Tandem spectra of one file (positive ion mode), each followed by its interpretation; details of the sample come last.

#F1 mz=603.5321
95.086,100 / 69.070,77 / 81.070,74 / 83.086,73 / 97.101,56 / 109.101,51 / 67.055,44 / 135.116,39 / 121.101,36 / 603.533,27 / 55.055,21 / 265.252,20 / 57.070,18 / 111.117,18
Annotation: Likely formula C39H72O5 ([M+H-H2O]+, ion C39H71O4+). Class: Glycerolipids. RT 1505 s.
Peaks:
55.055 C4H7+
57.070 C4H9+
67.055 C5H7+
69.070 C5H9+
81.070 C6H9+
83.086 C6H11+
95.086 C7H11+
97.101 C7H13+
109.101 C8H13+
111.117 C8H15+
121.101 C9H13+
135.116 C10H15+
265.252 C18H33O+
603.533 C39H71O4+ (precursor)

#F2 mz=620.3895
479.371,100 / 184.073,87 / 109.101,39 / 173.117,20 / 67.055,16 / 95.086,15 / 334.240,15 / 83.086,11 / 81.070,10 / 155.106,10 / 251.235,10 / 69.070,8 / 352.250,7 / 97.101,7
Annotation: Ion formula C31H59NO9P+; adduct and structure open. RT 1511 s.
Peaks:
67.055 C5H7+
69.070 C5H9+
81.070 C6H9+
83.086 C6H11+
95.086 C7H11+
97.101 C7H13+
109.101 C8H13+
155.106 C9H15O2+
173.117 C9H17O3+
184.073 C5H15NO4P+
479.371 C29H51O5+

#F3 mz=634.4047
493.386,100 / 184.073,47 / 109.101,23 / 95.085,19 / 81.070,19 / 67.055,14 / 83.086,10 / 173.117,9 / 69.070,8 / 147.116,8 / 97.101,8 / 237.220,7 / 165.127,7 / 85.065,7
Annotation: Ion formula C32H61NO9P+; adduct and structure open. Class: Glycerophospholipids. RT 1519 s.
Peaks:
67.055 C5H7+
69.070 C5H9+
81.070 C6H9+
83.086 C6H11+
85.065 C5H9O+
95.085 C7H11+
97.101 C7H13+
109.101 C8H13+
147.116 C11H15+
165.127 C11H17O+
173.117 C9H17O3+
184.073 C5H15NO4P+
237.220 C16H29O+
493.386 C30H53O5+

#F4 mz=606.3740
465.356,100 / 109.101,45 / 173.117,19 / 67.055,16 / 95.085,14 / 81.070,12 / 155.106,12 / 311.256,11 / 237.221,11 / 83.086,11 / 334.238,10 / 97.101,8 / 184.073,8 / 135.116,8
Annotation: Ion formula C30H57NO9P+; adduct and structure open. RT 1523 s.
Peaks:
67.055 C5H7+
81.070 C6H9+
83.086 C6H11+
95.085 C7H11+
97.101 C7H13+
109.101 C8H13+
135.116 C10H15+
155.106 C9H15O2+
173.117 C9H17O3+
184.073 C5H15NO4P+
237.221 C16H29O+
334.238 C20H32NO3+
465.356 C28H49O5+

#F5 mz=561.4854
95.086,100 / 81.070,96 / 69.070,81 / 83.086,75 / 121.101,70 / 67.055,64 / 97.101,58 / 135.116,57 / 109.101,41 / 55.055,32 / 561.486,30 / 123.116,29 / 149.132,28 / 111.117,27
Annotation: Ion formula C36H65O4+; adduct and structure open. RT 1524 s.
Peaks:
55.055 C4H7+
67.055 C5H7+
69.070 C5H9+
81.070 C6H9+
83.086 C6H11+
95.086 C7H11+
97.101 C7H13+
109.101 C8H13+
111.117 C8H15+
121.101 C9H13+
123.116 C9H15+
135.116 C10H15+
149.132 C11H17+
561.486 C36H65O4+ (precursor)

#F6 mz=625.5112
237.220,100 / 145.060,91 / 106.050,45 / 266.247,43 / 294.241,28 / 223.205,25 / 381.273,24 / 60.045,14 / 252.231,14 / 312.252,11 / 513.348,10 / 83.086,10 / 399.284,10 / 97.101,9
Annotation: Likely formula C36H68N2O6 ([M+H]+, ion C36H69N2O6+). RT 1524 s.
Peaks:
60.045 C2H6NO+
83.086 C6H11+
97.101 C7H13+
106.050 C3H8NO3+
145.060 C5H9N2O3+
223.205 C15H27O+
237.220 C16H29O+
252.231 C16H30NO+
266.247 C17H32NO+
294.241 C18H32NO2+
381.273 C21H37N2O4+
399.284 C21H39N2O5+

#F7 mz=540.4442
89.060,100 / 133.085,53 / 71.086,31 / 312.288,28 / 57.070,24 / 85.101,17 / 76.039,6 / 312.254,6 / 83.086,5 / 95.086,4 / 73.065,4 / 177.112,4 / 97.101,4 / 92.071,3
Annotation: Likely formula C28H58O8 ([M+NH4]+, ion C28H62NO8+). RT 1529 s.
Candidates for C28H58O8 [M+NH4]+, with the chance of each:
0.57 CCCCCCCCCCCCCCOCCOCCOCCOCCOCCOCCOCCO
0.43 something else
Peaks:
57.070 C4H9+
71.086 C5H11+
73.065 C4H9O+
83.086 C6H11+
85.101 C6H13+
95.086 C7H11+

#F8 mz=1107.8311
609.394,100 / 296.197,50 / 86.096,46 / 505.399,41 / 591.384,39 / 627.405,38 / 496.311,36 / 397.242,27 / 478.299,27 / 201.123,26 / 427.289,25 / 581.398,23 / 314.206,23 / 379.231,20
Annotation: No annotation. RT 1533 s.

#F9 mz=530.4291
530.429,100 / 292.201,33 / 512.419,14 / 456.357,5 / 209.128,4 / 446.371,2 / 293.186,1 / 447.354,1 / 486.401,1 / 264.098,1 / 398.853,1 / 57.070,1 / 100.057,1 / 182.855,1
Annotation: Best ion formula, uncertain: C32H56N3O3+. RT 1535 s.
Peaks:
209.128 C11H17N2O2+
292.201 C16H26N3O2+
293.186 C16H25N2O3+
456.357 C28H46N3O2+ (C4H10O lost)
512.419 C32H54N3O2+ (H2O lost)
530.429 C32H56N3O3+ (precursor)

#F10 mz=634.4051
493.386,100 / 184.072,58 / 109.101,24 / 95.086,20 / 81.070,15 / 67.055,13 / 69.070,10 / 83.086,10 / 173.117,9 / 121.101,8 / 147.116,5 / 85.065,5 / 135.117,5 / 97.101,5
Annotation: Ion formula C32H61NO9P+; adduct and structure open. RT 1551 s.
Peaks:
67.055 C5H7+
69.070 C5H9+
81.070 C6H9+
83.086 C6H11+
85.065 C5H9O+
95.086 C7H11+
97.101 C7H13+
109.101 C8H13+
121.101 C9H13+
135.117 C10H15+
147.116 C11H15+
173.117 C9H17O3+
184.072 C5H15NO4P+
493.386 C30H53O5+

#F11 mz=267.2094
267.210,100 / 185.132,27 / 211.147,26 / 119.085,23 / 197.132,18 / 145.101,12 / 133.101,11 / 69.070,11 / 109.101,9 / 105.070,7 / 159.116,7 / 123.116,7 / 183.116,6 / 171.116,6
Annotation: Ion formula C20H27+; adduct and structure open. RT 1552 s.
Peaks:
69.070 C5H9+
105.070 C8H9+
109.101 C8H13+
119.085 C9H11+
123.116 C9H15+
133.101 C10H13+
145.101 C11H13+
159.116 C12H15+
171.116 C13H15+ (C7H12 lost)
183.116 C14H15+ (C6H12 lost)
185.132 C14H17+ (C6H10 lost)
197.132 C15H17+ (C5H10 lost)
211.147 C16H19+ (C4H8 lost)
267.210 C20H27+ (precursor)

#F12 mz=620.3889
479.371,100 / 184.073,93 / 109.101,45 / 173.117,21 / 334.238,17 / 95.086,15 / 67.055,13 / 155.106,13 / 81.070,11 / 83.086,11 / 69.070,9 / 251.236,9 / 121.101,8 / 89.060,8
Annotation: Ion formula C31H59NO9P+; adduct and structure open. RT 1553 s.
Peaks:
67.055 C5H7+
69.070 C5H9+
81.070 C6H9+
83.086 C6H11+
95.086 C7H11+
109.101 C8H13+
121.101 C9H13+
155.106 C9H15O2+
173.117 C9H17O3+
184.073 C5H15NO4P+
251.236 C17H31O+
334.238 C20H32NO3+
479.371 C29H51O5+

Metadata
Organism or sample type: Polaribacter dokdonensis
Acquired on: Q Exactive Plus
Study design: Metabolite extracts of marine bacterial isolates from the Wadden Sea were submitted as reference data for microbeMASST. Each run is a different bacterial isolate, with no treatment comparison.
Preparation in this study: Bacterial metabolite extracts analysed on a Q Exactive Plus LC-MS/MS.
Sample metadata: setting: Wadden Sea isolate; material: bacterial metabolite extract
Dataset: microbeMASST submission MPI Bremen
